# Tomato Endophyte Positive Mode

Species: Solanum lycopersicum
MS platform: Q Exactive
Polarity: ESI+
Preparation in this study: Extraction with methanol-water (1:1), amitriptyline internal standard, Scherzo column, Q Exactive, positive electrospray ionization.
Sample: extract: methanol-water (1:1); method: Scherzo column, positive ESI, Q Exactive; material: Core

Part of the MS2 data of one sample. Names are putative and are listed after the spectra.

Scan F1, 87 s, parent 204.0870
BIG PEAKS [> 40 %]	140.0708 [C7H10NO2+ (loss of CH2O2 + H2O)] / 112.0759 [C6H10NO+ (loss of C2H4O4)]
MID-SIZE PEAKS [10–40 %]	158.0815 [C7H12NO3+ (loss of CH2O2)] / 126.0552 [C6H8NO2+ (loss of C2H6O3)] / 186.0764 [C8H12NO4+ (loss of H2O)]
SMALL PEAKS [≤ 10 %]	85.0286 [C4H5O2+] / 204.0865 [C8H14NO5+ precursor] / 98.0602 [C5H8NO+] / 73.0526 / 74.0604 [C3H8NO+] / 84.0446 [C4H6NO+] / 114.0552 / 96.0446
Scan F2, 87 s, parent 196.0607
BIG PEAKS [> 40 %]	196.0608 [C9H10NO4+ precursor] / 150.0553 [C8H8NO2+ (loss of CH2O2)] / 122.0603 [C7H8NO+ (loss of C2H2O3)]
MID-SIZE PEAKS [10–40 %]	168.0658 [C8H10NO3+ (loss of CO)] / 94.0653 [C6H8N+] / 150.0916 / 84.0447 [C4H6NO+] / 140.0708 [C7H10NO2+ (loss of C2O2)] / 136.0760 / 178.0866 / 168.1024
SMALL PEAKS [≤ 10 %]	80.0498 [C5H6N+] / 154.0865 / 111.0442 [C6H7O2+ (loss of C3H3NO2)] / 86.0603 / 98.0603 [C5H8NO+ (loss of C4H2O3)] / 106.0654 / 94.0289 / 81.0337 / 132.0810 / 108.0446 / 87.0443
Scan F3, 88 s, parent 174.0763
BIG PEAKS [> 40 %]	114.0552 [C5H8NO2+ (loss of C2H4O2)]
MID-SIZE PEAKS [10–40 %]	128.0708 [C6H10NO2+ (loss of CH2O2)] / 86.0603 [C4H8NO+ (loss of C3H4O3)] / 174.0764 [C7H12NO4+ precursor]
SMALL PEAKS [≤ 10 %]	84.0447 / 156.1022
Scan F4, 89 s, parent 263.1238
BIG PEAKS [> 40 %]	144.0659 [C6H10NO3+] / 98.0603 [C5H8NO+]
MID-SIZE PEAKS [10–40 %]	263.1238 [C10H19N2O6+ precursor] / 203.1030 [C8H15N2O4+ (loss of C2H4O2)] / 102.0552 [C4H8NO2+] / 157.0977 [C7H13N2O2+]
SMALL PEAKS [≤ 10 %]	84.0447 [C4H6NO+] / 88.0396 [C3H6NO2+] / 136.0396 [C7H6NO2+] / 199.1081 [C9H15N2O3+ (loss of CH2O2 + H2O)] / 148.0607 [C5H10NO4+] / 130.0502 [C5H8NO3+] / 132.0661 [C5H10NO3+] / 245.1136 [C10H17N2O5+ (loss of H2O)] / 185.0560 [C7H9N2O4+ (loss of C3H10O2)] / 186.0762 / 133.0610 / 228.0509 / 227.1024 / 185.0923 / 182.0456 / 74.0242
Scan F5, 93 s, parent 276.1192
BIG PEAKS [> 40 %]	130.0502 [C5H8NO3+] / 84.0447 [C4H6NO+] / 147.0767 [C5H11N2O3+]
SMALL PEAKS [≤ 10 %]	101.0712 [C4H9N2O+] / 276.1187 [C10H18N3O6+ precursor] / 168.0659 [C8H10NO3+] / 102.0552 [C4H8NO2+] / 213.0876 [C9H13N2O4+ (loss of CH5NO2)] / 196.0608 [C9H10NO4+ (loss of CH8N2O2)] / 195.0767 [C9H11N2O3+ (loss of CH7NO3)] / 241.0824 [C10H13N2O5+ (loss of H2O + NH3)] / 259.0927 [C10H15N2O6+ (loss of NH3)]
Scan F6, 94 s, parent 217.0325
BIG PEAKS [> 40 %]	217.0325 [C6H10NaO7+ precursor]
MID-SIZE PEAKS [10–40 %]	199.0217 [C6H8NaO6+ (loss of H2O)] / 154.0866
SMALL PEAKS [≤ 10 %]	130.0504 / 125.0238 [C6H5O3+ (loss of H5NaO4)] / 136.0210 / 126.0914 / 113.0180 / 126.0267 / 98.9754 / 84.0447 / 127.0154 / 97.0286 [C5H5O2+] / 193.0019 / 99.0441 [C5H7O2+] / 200.0922 / 104.0121 / 137.0227 / 85.0288 / 81.0339 / 116.9858 / 145.0264
Scan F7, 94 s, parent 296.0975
BIG PEAKS [> 40 %]	278.0872 [C10H16NO8+ (loss of H2O)] / 260.0768 [C10H14NO7+ (loss of 2 H2O)] / 134.0450 [C4H8NO4+] / 212.0559 [C9H10NO5+ (loss of CH8O4)]
MID-SIZE PEAKS [10–40 %]	97.0286 [C5H5O2+] / 146.0451 [C5H8NO4+] / 88.0395 [C3H6NO2+] / 194.0452 [C9H8NO4+] / 143.0580 / 128.0344 [C5H6NO3+] / 127.0392 [C6H7O3+] / 166.0502 [C8H8NO3+] / 154.0501 [C7H8NO3+] / 112.0395 [C5H6NO2+] / 116.0345 [C4H6NO3+] / 232.0820 [C9H14NO6+ (loss of CH2O2 + H2O)] / 100.0395 [C4H6NO2+] / 85.0286 [C4H5O2+] / 214.0716 [C9H12NO5+ (loss of CH6O4)] / 200.0557 [C8H10NO5+ (loss of C2H8O4)]
SMALL PEAKS [≤ 10 %]	122.0603 [C7H8NO+] / 74.0241 [C2H4NO2+]
Scan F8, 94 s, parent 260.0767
BIG PEAKS [> 40 %]	97.0286 [C5H5O2+] / 212.0559 [C9H10NO5+ (loss of CH4O2)] / 112.0396 [C5H6NO2+] / 260.0765 [C10H14NO7+ precursor] / 143.0581 / 194.0453 [C9H8NO4+ (loss of CH6O3)] / 166.0503 [C8H8NO3+ (loss of C2H6O4)]
MID-SIZE PEAKS [10–40 %]	154.0502 [C7H8NO3+] / 122.0603 [C7H8NO+] / 152.0346 [C7H6NO3+] / 82.0291 [C4H4NO+] / 96.0446 [C5H6NO+] / 200.0556 [C8H10NO5+ (loss of C2H4O2)]
SMALL PEAKS [≤ 10 %]	95.0494 [C6H7O+] / 214.0714 [C9H12NO5+ (loss of CH2O2)] / 196.0609 [C9H10NO4+ (loss of CH2O2 + H2O)] / 88.0395 [C3H6NO2+] / 148.0396 [C8H6NO2+] / 138.0554 [C7H8NO2+] / 242.0657 [C10H12NO6+ (loss of H2O)] / 84.0448 [C4H6NO+] / 81.0338 [C5H5O+]

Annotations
F1 (204.0870): The ion is C8H14NO5+. Class: Carboxylic acids and derivatives.
F2 (196.0607): The ion is C9H10NO4+.
F3 (174.0763): Likely formula C7H11NO4 ([M+H]+, ion C7H12NO4+).
Candidates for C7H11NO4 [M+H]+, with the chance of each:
  O=C(O)CCN1CCC1C(=O)O (in silico) (17%)
  5-carboxymethylproline, O=C(O)CC1CCC(C(=O)O)N1 (4%)
  not listed (79%)
F4 (263.1238): Likely formula C10H18N2O6 ([M+H]+, ion C10H19N2O6+). Class: Carboxylic acids and derivatives. (p = 0.98)
F5 (276.1192): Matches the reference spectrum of gamma-Glutamylglutamine. Formula C10H17N3O6, ion [M+H]+, structure C(=O)(O)C(CCC(N)=O)NC(=O)CCC(N)C(=O)O. Alternative with the same formula: Glu-Gln (NC(=O)CCC(NC(=O)C(N)CCC(=O)O)C(=O)O).
F6 (217.0325): Likely formula C6H10O7 ([M+Na]+, ion C6H10NaO7+).
Candidates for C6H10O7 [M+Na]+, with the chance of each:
  Glucuronic acid, O=C(O)C1OC(O)C(O)C(O)C1O (30%)
  2,3,4,5-tetrahydroxy-6-oxohexanoic acid, O=CC(O)C(O)C(O)C(O)C(=O)O (21%)
  3,4,5,6,7-pentahydroxyoxepan-2-one, O=C1OC(O)C(O)C(O)C(O)C1O (20%)
  6-(dioxiran-3-yl)oxane-2,3,4,5-tetrol, OC1OC(C2OO2)C(O)C(O)C1O (7%)
  not listed (22%)
F7 (296.0975): Likely formula C10H17NO9 ([M+H]+, ion C10H18NO9+). Class: Carboxylic acids and derivatives.
Candidates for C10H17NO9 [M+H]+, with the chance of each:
  O=C(O)CC(NCC(=O)C(O)C(O)C(O)CO)C(=O)O (27%)
  O=C(O)CC(NCC1(O)OC(CO)C(O)C1O)C(=O)O (6%)
  not listed (67%)
F8 (260.0767): The ion is C10H14NO7+.
